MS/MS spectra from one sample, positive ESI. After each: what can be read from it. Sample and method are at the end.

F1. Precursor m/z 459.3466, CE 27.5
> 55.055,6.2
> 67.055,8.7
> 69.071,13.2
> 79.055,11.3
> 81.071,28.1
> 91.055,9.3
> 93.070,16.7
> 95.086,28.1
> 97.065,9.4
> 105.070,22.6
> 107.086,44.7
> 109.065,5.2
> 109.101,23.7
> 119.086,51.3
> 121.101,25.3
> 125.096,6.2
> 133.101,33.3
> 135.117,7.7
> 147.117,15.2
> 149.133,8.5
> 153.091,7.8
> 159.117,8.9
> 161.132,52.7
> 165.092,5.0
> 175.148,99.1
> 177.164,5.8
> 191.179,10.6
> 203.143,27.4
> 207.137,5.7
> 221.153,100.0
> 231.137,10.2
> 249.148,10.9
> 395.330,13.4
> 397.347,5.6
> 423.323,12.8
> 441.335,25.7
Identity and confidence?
Likely formula C29H46O4 ([M+H]+, ion C29H47O4+). (p = 0.90).
Peak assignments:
  m/z 55.055 C4H7+
  m/z 67.055 C5H7+
  m/z 69.071 C5H9+
  m/z 79.055 C6H7+
  m/z 81.071 C6H9+
  m/z 91.055 C7H7+
  m/z 93.070 C7H9+
  m/z 95.086 C7H11+
  m/z 97.065 C6H9O+
  m/z 105.070 C8H9+
  m/z 107.086 C8H11+
  m/z 109.065 C7H9O+
  m/z 109.101 C8H13+
  m/z 119.086 C9H11+
  m/z 121.101 C9H13+
  m/z 125.096 C8H13O+
  m/z 133.101 C10H13+
  m/z 135.117 C10H15+
  m/z 147.117 C11H15+
  m/z 149.133 C11H17+
  m/z 153.091 C9H13O2+
  m/z 159.117 C12H15+
  m/z 161.132 C12H17+
  m/z 165.092 C10H13O2+
  m/z 175.148 C13H19+
  m/z 177.164 C13H21+
  m/z 191.179 C14H23+
  m/z 203.143 C14H19O+
  m/z 221.153 C14H21O2+
  m/z 231.137 C15H19O2+
  m/z 249.148 C15H21O3+
  m/z 395.330 C28H43O+ (CH2O2 + H2O lost)
  m/z 397.347 C28H45O+ (CH2O3 lost)

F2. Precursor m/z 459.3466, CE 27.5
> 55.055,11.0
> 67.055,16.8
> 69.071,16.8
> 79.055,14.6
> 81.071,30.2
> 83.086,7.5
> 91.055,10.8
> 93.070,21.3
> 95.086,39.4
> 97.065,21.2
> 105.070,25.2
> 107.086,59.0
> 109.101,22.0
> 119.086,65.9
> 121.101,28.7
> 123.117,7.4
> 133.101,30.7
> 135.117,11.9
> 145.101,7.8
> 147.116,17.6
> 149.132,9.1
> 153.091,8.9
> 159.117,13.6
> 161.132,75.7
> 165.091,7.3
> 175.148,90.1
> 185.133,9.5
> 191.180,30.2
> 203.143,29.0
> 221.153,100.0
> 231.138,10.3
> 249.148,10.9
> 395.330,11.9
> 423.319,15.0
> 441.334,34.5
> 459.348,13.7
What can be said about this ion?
Likely formula C29H46O4 ([M+H]+, ion C29H47O4+). (p = 0.90).
Peak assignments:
  m/z 55.055 C4H7+
  m/z 67.055 C5H7+
  m/z 69.071 C5H9+
  m/z 79.055 C6H7+
  m/z 81.071 C6H9+
  m/z 83.086 C6H11+
  m/z 91.055 C7H7+
  m/z 93.070 C7H9+
  m/z 95.086 C7H11+
  m/z 97.065 C6H9O+
  m/z 105.070 C8H9+
  m/z 107.086 C8H11+
  m/z 109.101 C8H13+
  m/z 119.086 C9H11+
  m/z 121.101 C9H13+
  m/z 123.117 C9H15+
  m/z 133.101 C10H13+
  m/z 135.117 C10H15+
  m/z 145.101 C11H13+
  m/z 147.116 C11H15+
  m/z 149.132 C11H17+
  m/z 153.091 C9H13O2+
  m/z 159.117 C12H15+
  m/z 161.132 C12H17+
  m/z 165.091 C10H13O2+
  m/z 175.148 C13H19+
  m/z 185.133 C14H17+
  m/z 191.180 C14H23+
  m/z 203.143 C14H19O+
  m/z 221.153 C14H21O2+
  m/z 231.138 C15H19O2+
  m/z 249.148 C15H21O3+
  m/z 395.330 C28H43O+ (CH2O2 + H2O lost)
  m/z 459.348 C29H47O4+ (precursor)

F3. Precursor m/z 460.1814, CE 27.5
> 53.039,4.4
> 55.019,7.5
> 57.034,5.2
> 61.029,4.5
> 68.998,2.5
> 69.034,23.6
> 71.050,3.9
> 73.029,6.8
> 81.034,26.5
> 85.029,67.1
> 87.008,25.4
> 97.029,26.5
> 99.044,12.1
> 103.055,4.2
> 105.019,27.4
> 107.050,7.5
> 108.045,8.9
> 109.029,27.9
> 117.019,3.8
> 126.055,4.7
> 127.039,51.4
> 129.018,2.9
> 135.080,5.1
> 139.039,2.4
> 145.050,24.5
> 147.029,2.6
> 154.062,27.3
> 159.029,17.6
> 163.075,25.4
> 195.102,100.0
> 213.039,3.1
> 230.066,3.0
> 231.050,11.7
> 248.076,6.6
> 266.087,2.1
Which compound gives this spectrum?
Likely formula C20H26O11 ([M+NH4]+, ion C20H30NO11+). (p = 1.00).
Structure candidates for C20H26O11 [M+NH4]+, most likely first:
  C=CCc1cc(OC)c(OC2OC(COC(=O)CC(=O)O)C(O)C(O)C2O)c(OC)c1 (in silico), p=0.11
  other, p=0.89
Peak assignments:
  m/z 53.039 C4H5+
  m/z 55.019 C3H3O+
  m/z 57.034 C3H5O+
  m/z 61.029 C2H5O2+
  m/z 69.034 C4H5O+
  m/z 73.029 C3H5O2+
  m/z 81.034 C5H5O+
  m/z 85.029 C4H5O2+
  m/z 87.008 C3H3O3+
  m/z 97.029 C5H5O2+
  m/z 99.044 C5H7O2+
  m/z 103.055 C8H7+
  m/z 105.019 C3H5O4+
  m/z 107.050 C7H7O+
  m/z 109.029 C6H5O2+
  m/z 127.039 C6H7O3+
  m/z 135.080 C9H11O+
  m/z 145.050 C6H9O4+
  m/z 154.062 C8H10O3+•
  m/z 159.029 C6H7O5+
  m/z 163.075 C10H11O2+
  m/z 195.102 C11H15O3+
  m/z 231.050 C9H11O7+
  m/z 248.076 C9H14NO7+

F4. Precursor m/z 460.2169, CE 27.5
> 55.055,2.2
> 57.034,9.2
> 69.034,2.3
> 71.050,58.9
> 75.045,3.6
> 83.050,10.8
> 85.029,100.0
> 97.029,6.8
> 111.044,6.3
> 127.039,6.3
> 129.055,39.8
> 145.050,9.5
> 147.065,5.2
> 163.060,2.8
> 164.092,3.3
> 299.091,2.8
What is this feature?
Likely formula C21H30O10 ([M+NH4]+, ion C21H34NO10+). (p = 0.99).
Structure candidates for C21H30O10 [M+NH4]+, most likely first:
  Lusitanicoside, C=CCc1ccc(OC2OC(COC3OC(C)C(O)C(O)C3O)C(O)C(O)C2O)cc1, p=0.18
  other, p=0.82
Peak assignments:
  m/z 57.034 C3H5O+
  m/z 71.050 C4H7O+
  m/z 83.050 C5H7O+
  m/z 85.029 C4H5O2+
  m/z 97.029 C5H5O2+
  m/z 111.044 C6H7O2+
  m/z 127.039 C6H7O3+
  m/z 129.055 C6H9O3+
  m/z 145.050 C6H9O4+
  m/z 147.065 C6H11O4+

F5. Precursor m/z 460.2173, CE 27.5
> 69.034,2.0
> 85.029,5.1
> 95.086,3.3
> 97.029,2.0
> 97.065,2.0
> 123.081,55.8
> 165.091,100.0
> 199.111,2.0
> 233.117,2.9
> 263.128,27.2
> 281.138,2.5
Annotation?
Tentative composition C21H34NO10+. (p = 0.66).
Peak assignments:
  m/z 85.029 C4H5O2+
  m/z 123.081 C8H11O+
  m/z 165.091 C10H13O2+
  m/z 263.128 C15H19O4+

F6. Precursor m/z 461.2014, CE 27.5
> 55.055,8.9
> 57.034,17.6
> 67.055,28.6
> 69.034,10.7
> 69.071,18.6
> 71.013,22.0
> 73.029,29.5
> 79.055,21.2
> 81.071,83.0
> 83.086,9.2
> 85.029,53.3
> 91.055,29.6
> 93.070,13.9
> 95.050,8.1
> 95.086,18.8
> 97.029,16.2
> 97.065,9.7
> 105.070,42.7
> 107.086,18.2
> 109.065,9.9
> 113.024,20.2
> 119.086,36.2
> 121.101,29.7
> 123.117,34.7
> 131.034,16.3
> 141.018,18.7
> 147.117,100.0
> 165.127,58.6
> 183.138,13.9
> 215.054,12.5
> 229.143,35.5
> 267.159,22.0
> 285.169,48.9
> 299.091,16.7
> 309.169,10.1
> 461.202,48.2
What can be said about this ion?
Tentative composition C21H33O11+. (p = 0.78).
Peak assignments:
  m/z 55.055 C4H7+
  m/z 57.034 C3H5O+
  m/z 67.055 C5H7+
  m/z 69.034 C4H5O+
  m/z 69.071 C5H9+
  m/z 71.013 C3H3O2+
  m/z 73.029 C3H5O2+
  m/z 79.055 C6H7+
  m/z 81.071 C6H9+
  m/z 83.086 C6H11+
  m/z 85.029 C4H5O2+
  m/z 91.055 C7H7+
  m/z 93.070 C7H9+
  m/z 95.050 C6H7O+
  m/z 95.086 C7H11+
  m/z 97.029 C5H5O2+
  m/z 97.065 C6H9O+
  m/z 105.070 C8H9+
  m/z 107.086 C8H11+
  m/z 109.065 C7H9O+
  m/z 113.024 C5H5O3+
  m/z 119.086 C9H11+
  m/z 121.101 C9H13+
  m/z 123.117 C9H15+
  m/z 131.034 C5H7O4+
  m/z 141.018 C6H5O4+
  m/z 147.117 C11H15+
  m/z 165.127 C11H17O+
  m/z 183.138 C11H19O2+
  m/z 215.054 C9H11O6+
  m/z 229.143 C12H21O4+
  m/z 267.159 C15H23O4+
  m/z 285.169 C15H25O5+
  m/z 309.169 C17H25O5+
  m/z 461.202 C21H33O11+ (precursor)

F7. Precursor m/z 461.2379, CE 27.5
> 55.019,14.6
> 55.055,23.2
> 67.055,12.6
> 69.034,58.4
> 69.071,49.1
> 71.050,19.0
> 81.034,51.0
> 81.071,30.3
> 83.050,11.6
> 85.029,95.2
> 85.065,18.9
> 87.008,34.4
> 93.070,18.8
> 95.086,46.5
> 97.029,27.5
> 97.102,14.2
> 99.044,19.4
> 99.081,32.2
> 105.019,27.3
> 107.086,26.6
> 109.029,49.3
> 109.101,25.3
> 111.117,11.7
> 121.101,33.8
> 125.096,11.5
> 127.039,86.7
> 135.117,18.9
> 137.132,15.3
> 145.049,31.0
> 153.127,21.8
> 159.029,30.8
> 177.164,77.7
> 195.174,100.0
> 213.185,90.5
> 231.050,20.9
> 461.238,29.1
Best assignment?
Ion formula C22H37O10+; adduct and structure open. (p = 0.99).
Peak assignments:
  m/z 55.019 C3H3O+
  m/z 55.055 C4H7+
  m/z 67.055 C5H7+
  m/z 69.034 C4H5O+
  m/z 69.071 C5H9+
  m/z 71.050 C4H7O+
  m/z 81.034 C5H5O+
  m/z 81.071 C6H9+
  m/z 83.050 C5H7O+
  m/z 85.029 C4H5O2+
  m/z 85.065 C5H9O+
  m/z 87.008 C3H3O3+
  m/z 93.070 C7H9+
  m/z 95.086 C7H11+
  m/z 97.029 C5H5O2+
  m/z 97.102 C7H13+
  m/z 99.044 C5H7O2+
  m/z 99.081 C6H11O+
  m/z 105.019 C3H5O4+
  m/z 107.086 C8H11+
  m/z 109.029 C6H5O2+
  m/z 109.101 C8H13+
  m/z 111.117 C8H15+
  m/z 121.101 C9H13+
  m/z 125.096 C8H13O+
  m/z 127.039 C6H7O3+
  m/z 135.117 C10H15+
  m/z 137.132 C10H17+
  m/z 145.049 C6H9O4+
  m/z 153.127 C10H17O+
  m/z 159.029 C6H7O5+
  m/z 177.164 C13H21+
  m/z 195.174 C13H23O+
  m/z 213.185 C13H25O2+
  m/z 231.050 C9H11O7+
  m/z 461.238 C22H37O10+ (precursor)

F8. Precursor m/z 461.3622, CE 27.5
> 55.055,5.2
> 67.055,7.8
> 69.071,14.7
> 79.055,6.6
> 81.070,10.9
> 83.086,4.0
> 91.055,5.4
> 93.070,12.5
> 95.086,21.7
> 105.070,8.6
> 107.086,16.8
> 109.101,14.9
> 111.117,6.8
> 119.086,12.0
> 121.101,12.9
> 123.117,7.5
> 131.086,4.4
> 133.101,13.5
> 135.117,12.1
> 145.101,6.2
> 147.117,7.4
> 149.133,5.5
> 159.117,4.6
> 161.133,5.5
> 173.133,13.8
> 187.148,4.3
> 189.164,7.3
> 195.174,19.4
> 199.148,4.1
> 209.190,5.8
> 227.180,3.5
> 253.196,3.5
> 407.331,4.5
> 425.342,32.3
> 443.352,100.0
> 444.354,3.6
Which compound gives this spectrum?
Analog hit: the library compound | C=C(C)C1CCC2(C)C(CCC3C4(C)CCC(C)(C)C(O)C4CCC32C)C1(C)CCC(=O)O | [M+H]+ | delta +1.9793 | +O -CH2. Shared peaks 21, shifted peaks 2. Formula C29H48O4, [M+H]+. Treat the relationship as a lead only.
Peak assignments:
  m/z 55.055 C4H7+
  m/z 67.055 C5H7+
  m/z 69.071 C5H9+
  m/z 79.055 C6H7+
  m/z 81.070 C6H9+
  m/z 83.086 C6H11+
  m/z 93.070 C7H9+
  m/z 95.086 C7H11+
  m/z 105.070 C8H9+
  m/z 107.086 C8H11+
  m/z 109.101 C8H13+
  m/z 119.086 C9H11+
  m/z 121.101 C9H13+
  m/z 123.117 C9H15+
  m/z 133.101 C10H13+
  m/z 135.117 C10H15+
  m/z 145.101 C11H13+
  m/z 147.117 C11H15+
  m/z 189.164 C14H21+
  m/z 425.342 C29H45O2+ (2 H2O lost)
  m/z 443.352 C29H47O3+ (H2O lost)

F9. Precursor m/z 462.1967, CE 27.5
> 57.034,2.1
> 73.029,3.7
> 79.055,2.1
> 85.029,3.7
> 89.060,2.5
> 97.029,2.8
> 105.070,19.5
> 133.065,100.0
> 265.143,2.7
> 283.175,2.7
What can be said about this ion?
Likely formula C20H28O11 ([M+NH4]+, ion C20H32NO11+). Class: Fatty Acyls. (p = 0.99).
Structure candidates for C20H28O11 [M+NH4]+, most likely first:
  Oc1ccc(C=CCOC2OC(COC3OCC(O)C(O)C3O)C(O)C(O)C2O)cc1, p=0.13
  OCC1(O)COC(OCC2OC(OCC=Cc3ccc(O)cc3)C(O)C(O)C2O)C1O (in silico), p=0.03
  other, p=0.84
Peak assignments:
  m/z 105.070 C8H9+
  m/z 133.065 C9H9O+

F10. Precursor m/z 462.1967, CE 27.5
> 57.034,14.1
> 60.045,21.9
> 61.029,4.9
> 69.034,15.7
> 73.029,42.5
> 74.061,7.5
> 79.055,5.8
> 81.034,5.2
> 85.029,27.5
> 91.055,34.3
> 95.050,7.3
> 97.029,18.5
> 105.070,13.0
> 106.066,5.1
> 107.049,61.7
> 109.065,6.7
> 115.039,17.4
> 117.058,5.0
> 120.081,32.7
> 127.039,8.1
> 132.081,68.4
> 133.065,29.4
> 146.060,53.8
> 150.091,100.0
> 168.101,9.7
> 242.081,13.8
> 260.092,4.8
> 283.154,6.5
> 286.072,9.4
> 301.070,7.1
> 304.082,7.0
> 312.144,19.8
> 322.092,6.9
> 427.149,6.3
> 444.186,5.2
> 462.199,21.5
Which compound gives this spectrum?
Ion formula C20H32NO11+; adduct and structure open. (p = 0.95).
Peak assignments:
  m/z 57.034 C3H5O+
  m/z 60.045 C2H6NO+
  m/z 61.029 C2H5O2+
  m/z 69.034 C4H5O+
  m/z 73.029 C3H5O2+
  m/z 74.061 C3H8NO+
  m/z 79.055 C6H7+
  m/z 81.034 C5H5O+
  m/z 85.029 C4H5O2+
  m/z 91.055 C7H7+
  m/z 95.050 C6H7O+
  m/z 97.029 C5H5O2+
  m/z 105.070 C8H9+
  m/z 106.066 C7H8N+
  m/z 107.049 C7H7O+
  m/z 109.065 C7H9O+
  m/z 115.039 C5H7O3+
  m/z 120.081 C8H10N+
  m/z 127.039 C6H7O3+
  m/z 132.081 C9H10N+
  m/z 133.065 C9H9O+
  m/z 146.060 C9H8NO+
  m/z 150.091 C9H12NO+
  m/z 168.101 C9H14NO2+
  m/z 242.081 C14H12NO3+
  m/z 283.154 C15H23O5+
  m/z 312.144 C15H22NO6+
  m/z 444.186 C20H30NO10+ (H2O lost)
  m/z 462.199 C20H32NO11+ (precursor)

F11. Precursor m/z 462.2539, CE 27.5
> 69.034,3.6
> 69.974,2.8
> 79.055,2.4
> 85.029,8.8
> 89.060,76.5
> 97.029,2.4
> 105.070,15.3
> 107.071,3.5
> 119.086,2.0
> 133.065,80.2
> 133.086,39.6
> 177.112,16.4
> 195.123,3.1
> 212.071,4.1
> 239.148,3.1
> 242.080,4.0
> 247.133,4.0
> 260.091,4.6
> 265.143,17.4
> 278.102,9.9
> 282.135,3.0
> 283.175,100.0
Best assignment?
Likely formula C18H36O12 ([M+NH4]+, ion C18H40NO12+). (p = 0.92).
Structure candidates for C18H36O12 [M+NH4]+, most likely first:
  OCCOCCOCCOCCOCCOCCOC1OC(CO)C(O)C(O)C1O (in silico), p=0.20
  other, p=0.80
Peak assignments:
  m/z 85.029 C4H5O2+
  m/z 89.060 C4H9O2+
  m/z 105.070 C8H9+
  m/z 133.065 C9H9O+
  m/z 133.086 C6H13O3+
  m/z 177.112 C8H17O4+
  m/z 212.071 C13H10NO2+
  m/z 247.133 C15H19O3+
  m/z 283.175 C12H27O7+

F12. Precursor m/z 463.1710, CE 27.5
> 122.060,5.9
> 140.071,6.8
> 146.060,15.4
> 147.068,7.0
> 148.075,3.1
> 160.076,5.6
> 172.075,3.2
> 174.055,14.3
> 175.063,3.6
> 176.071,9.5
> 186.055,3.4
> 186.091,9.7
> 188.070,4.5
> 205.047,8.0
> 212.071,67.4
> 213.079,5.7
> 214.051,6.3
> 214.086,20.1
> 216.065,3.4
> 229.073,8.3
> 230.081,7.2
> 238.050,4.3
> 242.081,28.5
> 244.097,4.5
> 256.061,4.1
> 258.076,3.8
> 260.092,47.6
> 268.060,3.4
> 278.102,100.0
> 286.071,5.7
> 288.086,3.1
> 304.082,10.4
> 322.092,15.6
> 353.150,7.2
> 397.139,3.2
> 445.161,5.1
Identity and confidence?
Ion C22H27N2O9+; neutral C22H26N2O9, RDBE 11; structure open.
Peak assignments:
  m/z 122.060 C7H8NO+
  m/z 140.071 C7H10NO2+
  m/z 146.060 C9H8NO+
  m/z 160.076 C10H10NO+
  m/z 174.055 C10H8NO2+
  m/z 176.071 C10H10NO2+
  m/z 186.091 C12H12NO+
  m/z 188.070 C11H10NO2+
  m/z 212.071 C13H10NO2+
  m/z 214.051 C12H8NO3+
  m/z 214.086 C13H12NO2+
  m/z 230.081 C13H12NO3+
  m/z 238.050 C14H8NO3+
  m/z 242.081 C14H12NO3+
  m/z 244.097 C14H14NO3+
  m/z 256.061 C14H10NO4+
  m/z 260.092 C14H14NO4+
  m/z 278.102 C14H16NO5+
  m/z 286.071 C15H12NO5+
  m/z 304.082 C15H14NO6+
  m/z 322.092 C15H16NO7+
  m/z 353.150 C20H21N2O4+
  m/z 445.161 C22H25N2O8+ (H2O lost)

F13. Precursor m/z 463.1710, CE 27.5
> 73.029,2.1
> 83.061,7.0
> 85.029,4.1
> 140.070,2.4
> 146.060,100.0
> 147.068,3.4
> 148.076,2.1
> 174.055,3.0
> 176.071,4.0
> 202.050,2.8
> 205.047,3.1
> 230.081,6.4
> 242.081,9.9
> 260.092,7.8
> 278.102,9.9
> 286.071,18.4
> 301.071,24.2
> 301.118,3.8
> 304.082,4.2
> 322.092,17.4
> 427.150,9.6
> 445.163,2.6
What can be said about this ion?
Tentative composition C22H27N2O9+. (p = 0.53).
Peak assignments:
  m/z 83.061 C4H7N2+
  m/z 85.029 C4H5O2+
  m/z 146.060 C9H8NO+
  m/z 176.071 C10H10NO2+
  m/z 230.081 C13H12NO3+
  m/z 242.081 C14H12NO3+
  m/z 260.092 C14H14NO4+
  m/z 278.102 C14H16NO5+
  m/z 286.071 C15H12NO5+
  m/z 301.071 C16H13O6+
  m/z 304.082 C15H14NO6+
  m/z 322.092 C15H16NO7+
  m/z 427.150 C22H23N2O7+ (2 H2O lost)

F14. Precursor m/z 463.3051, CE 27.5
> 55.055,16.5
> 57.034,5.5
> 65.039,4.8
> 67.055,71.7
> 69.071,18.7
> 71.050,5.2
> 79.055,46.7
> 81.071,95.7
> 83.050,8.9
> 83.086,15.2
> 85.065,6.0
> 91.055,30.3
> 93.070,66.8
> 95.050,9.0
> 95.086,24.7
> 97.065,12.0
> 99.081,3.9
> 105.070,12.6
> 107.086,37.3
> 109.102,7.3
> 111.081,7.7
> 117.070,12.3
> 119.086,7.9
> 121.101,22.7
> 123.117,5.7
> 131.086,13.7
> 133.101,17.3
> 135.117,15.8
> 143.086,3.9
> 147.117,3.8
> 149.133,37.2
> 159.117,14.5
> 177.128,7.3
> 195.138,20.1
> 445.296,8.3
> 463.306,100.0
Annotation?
Ion formula C27H43O6+; adduct and structure open. (p = 0.95).
Peak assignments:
  m/z 55.055 C4H7+
  m/z 57.034 C3H5O+
  m/z 65.039 C5H5+
  m/z 67.055 C5H7+
  m/z 69.071 C5H9+
  m/z 71.050 C4H7O+
  m/z 79.055 C6H7+
  m/z 81.071 C6H9+
  m/z 83.050 C5H7O+
  m/z 83.086 C6H11+
  m/z 85.065 C5H9O+
  m/z 91.055 C7H7+
  m/z 93.070 C7H9+
  m/z 95.050 C6H7O+
  m/z 95.086 C7H11+
  m/z 97.065 C6H9O+
  m/z 99.081 C6H11O+
  m/z 105.070 C8H9+
  m/z 107.086 C8H11+
  m/z 109.102 C8H13+
  m/z 111.081 C7H11O+
  m/z 117.070 C9H9+
  m/z 119.086 C9H11+
  m/z 121.101 C9H13+
  m/z 123.117 C9H15+
  m/z 131.086 C10H11+
  m/z 133.101 C10H13+
  m/z 135.117 C10H15+
  m/z 143.086 C11H11+
  m/z 149.133 C11H17+
  m/z 159.117 C12H15+
  m/z 177.128 C12H17O+
  m/z 195.138 C12H19O2+
  m/z 445.296 C27H41O5+ (H2O lost)
  m/z 463.306 C27H43O6+ (precursor)

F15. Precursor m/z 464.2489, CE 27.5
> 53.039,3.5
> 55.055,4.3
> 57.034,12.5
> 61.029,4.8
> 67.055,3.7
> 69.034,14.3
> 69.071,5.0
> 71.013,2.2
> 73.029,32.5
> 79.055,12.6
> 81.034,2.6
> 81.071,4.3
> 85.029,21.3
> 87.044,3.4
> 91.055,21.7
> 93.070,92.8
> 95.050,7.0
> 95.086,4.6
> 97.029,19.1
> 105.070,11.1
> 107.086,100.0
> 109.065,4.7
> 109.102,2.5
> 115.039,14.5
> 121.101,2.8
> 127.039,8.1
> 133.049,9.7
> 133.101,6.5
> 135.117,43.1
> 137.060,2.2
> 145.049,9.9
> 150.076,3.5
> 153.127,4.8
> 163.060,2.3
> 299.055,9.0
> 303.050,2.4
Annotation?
Level 3: C21H34O10 | [M+NH4]+ | CC1(C)C2CC=C(COC3OC(COC4OCC(O)(CO)C4O)C(O)C(O)C3O)C1C2 or isomer Ambiguous: [(1S,5R)-6,6-Dimethylbicyclo[3.1.1]hept-2-en-2-yl]methyl 6-O-alpha-L-arabinopyranosyl-beta-D-glucopyranoside (CC1(C)C2CC=C(COC3OC(COC4OCC(O)C(O)C4O)C(O)C(O)C3O)C1C2) fits too.
Peak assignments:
  m/z 53.039 C4H5+
  m/z 57.034 C3H5O+
  m/z 61.029 C2H5O2+
  m/z 67.055 C5H7+
  m/z 69.034 C4H5O+
  m/z 69.071 C5H9+
  m/z 73.029 C3H5O2+
  m/z 79.055 C6H7+
  m/z 81.034 C5H5O+
  m/z 81.071 C6H9+
  m/z 85.029 C4H5O2+
  m/z 87.044 C4H7O2+
  m/z 91.055 C7H7+
  m/z 93.070 C7H9+
  m/z 95.050 C6H7O+
  m/z 95.086 C7H11+
  m/z 97.029 C5H5O2+
  m/z 105.070 C8H9+
  m/z 107.086 C8H11+
  m/z 109.102 C8H13+
  m/z 115.039 C5H7O3+
  m/z 127.039 C6H7O3+
  m/z 133.049 C5H9O4+
  m/z 133.101 C10H13+
  m/z 135.117 C10H15+
  m/z 145.049 C6H9O4+
  m/z 150.076 C5H12NO4+

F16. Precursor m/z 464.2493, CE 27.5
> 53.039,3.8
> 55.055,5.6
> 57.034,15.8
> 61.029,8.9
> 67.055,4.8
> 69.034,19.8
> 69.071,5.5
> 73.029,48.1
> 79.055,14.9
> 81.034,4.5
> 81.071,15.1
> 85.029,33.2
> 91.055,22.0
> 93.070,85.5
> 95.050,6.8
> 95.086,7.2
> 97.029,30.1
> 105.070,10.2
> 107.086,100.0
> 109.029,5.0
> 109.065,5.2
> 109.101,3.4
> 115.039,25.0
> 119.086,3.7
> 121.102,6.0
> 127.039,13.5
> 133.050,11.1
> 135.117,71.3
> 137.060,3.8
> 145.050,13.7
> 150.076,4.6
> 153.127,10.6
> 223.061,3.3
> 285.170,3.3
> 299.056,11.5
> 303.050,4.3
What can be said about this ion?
Level 3: C21H34O10 | [M+NH4]+ | CC1(C)C2CC=C(COC3OC(COC4OCC(O)(CO)C4O)C(O)C(O)C3O)C1C2 or isomer The spectrum does not separate it from [(1S,5R)-6,6-Dimethylbicyclo[3.1.1]hept-2-en-2-yl]methyl 6-O-alpha-L-arabinopyranosyl-beta-D-glucopyranoside (CC1(C)C2CC=C(COC3OC(COC4OCC(O)C(O)C4O)C(O)C(O)C3O)C1C2). Belongs to Lipids and lipid-like molecules > Prenol lipids.
Peak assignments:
  m/z 53.039 C4H5+
  m/z 57.034 C3H5O+
  m/z 61.029 C2H5O2+
  m/z 67.055 C5H7+
  m/z 69.034 C4H5O+
  m/z 69.071 C5H9+
  m/z 73.029 C3H5O2+
  m/z 79.055 C6H7+
  m/z 81.034 C5H5O+
  m/z 81.071 C6H9+
  m/z 85.029 C4H5O2+
  m/z 91.055 C7H7+
  m/z 93.070 C7H9+
  m/z 95.050 C6H7O+
  m/z 95.086 C7H11+
  m/z 97.029 C5H5O2+
  m/z 105.070 C8H9+
  m/z 107.086 C8H11+
  m/z 109.029 C6H5O2+
  m/z 109.101 C8H13+
  m/z 115.039 C5H7O3+
  m/z 127.039 C6H7O3+
  m/z 133.050 C5H9O4+
  m/z 135.117 C10H15+
  m/z 145.050 C6H9O4+
  m/z 150.076 C5H12NO4+

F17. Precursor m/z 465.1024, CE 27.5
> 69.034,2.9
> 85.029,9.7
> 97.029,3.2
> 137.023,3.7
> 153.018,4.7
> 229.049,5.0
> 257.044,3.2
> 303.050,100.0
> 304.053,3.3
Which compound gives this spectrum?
Putatively Hyperoside (C21H20O12, [M+H]+): O=c1c(OC2OC(CO)C(O)C(O)C2O)c(-c2ccc(O)c(O)c2)oc2cc(O)cc(O)c12 The isomer Isoquercitroside (O=c1c(OC2OC(C(O)CO)C(O)C2O)c(-c2ccc(O)c(O)c2)oc2cc(O)cc(O)c12) fits about as well.
Peak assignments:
  m/z 69.034 C4H5O+
  m/z 85.029 C4H5O2+
  m/z 97.029 C5H5O2+
  m/z 137.023 C7H5O3+
  m/z 153.018 C7H5O4+
  m/z 229.049 C13H9O4+
  m/z 257.044 C14H9O5+
  m/z 303.050 C15H11O7+

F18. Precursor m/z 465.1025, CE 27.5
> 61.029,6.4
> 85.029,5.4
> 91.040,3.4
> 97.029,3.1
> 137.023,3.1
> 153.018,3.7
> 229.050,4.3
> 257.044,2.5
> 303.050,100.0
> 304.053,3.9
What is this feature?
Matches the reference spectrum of Hyperoside. Formula C21H20O12, ion [M+H]+, structure O=c1c(OC2OC(CO)C(O)C(O)C2O)c(-c2ccc(O)c(O)c2)oc2cc(O)cc(O)c12. The isomer Isoquercitroside (O=c1c(OC2OC(C(O)CO)C(O)C2O)c(-c2ccc(O)c(O)c2)oc2cc(O)cc(O)c12) fits about as well. Belongs to Flavonoids.
Peak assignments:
  m/z 61.029 C2H5O2+
  m/z 85.029 C4H5O2+
  m/z 91.040 C3H7O3+
  m/z 97.029 C5H5O2+
  m/z 137.023 C7H5O3+
  m/z 153.018 C7H5O4+
  m/z 229.050 C13H9O4+
  m/z 257.044 C14H9O5+
  m/z 303.050 C15H11O7+

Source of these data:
Source given for the study: Lespedeza thunbergii subsp. Formosa
MS platform: Q Exactive
Study: Reference metabolome of Lespedeza thunbergii subsp. Formosa, several tissues, redundant spectra removed
